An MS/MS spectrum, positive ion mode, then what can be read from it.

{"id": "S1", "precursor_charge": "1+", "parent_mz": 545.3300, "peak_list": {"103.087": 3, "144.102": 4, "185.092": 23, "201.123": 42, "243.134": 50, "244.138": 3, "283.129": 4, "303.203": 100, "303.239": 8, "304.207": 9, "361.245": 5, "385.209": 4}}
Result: Likely formula C24H44N6O8 ([M+H]+, ion C24H45N6O8+). Likely class: Fatty Acyls. Estimated probability 0.75. Eluted at 2.4 min.
Chance of each structure for C24H44N6O8 [M+H]+: CC(=O)N(O)CCCCCNC(=O)CCC(=O)N(O)CCCCCNC(=O)CCC(=O)N(O)CC=CCN, p=38%; CC(=O)N(O)CCCCCNC(=O)CCC(=O)N(O)CC=CCCNC(=O)CCC(=O)N(O)CCCCN, p=5%; none of these, p=57%
Annotated peaks: 185.092 = C8H13N2O3+; 243.134 = C11H19N2O4+; 283.129 = C13H19N2O5+; 303.203 = C13H27N4O4+; 303.239 = C14H31N4O3+; 361.245 = C16H33N4O5+; 385.209 = C17H29N4O6+

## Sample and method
Species: Streptomyces sp.
MS platform: Q Exactive
Sample metadata: material: culture extract; time: 14 days; method: C18 reversed phase, positive mode DDA, Q Exactive; extract: methanol; medium: ISP-2 agar
Data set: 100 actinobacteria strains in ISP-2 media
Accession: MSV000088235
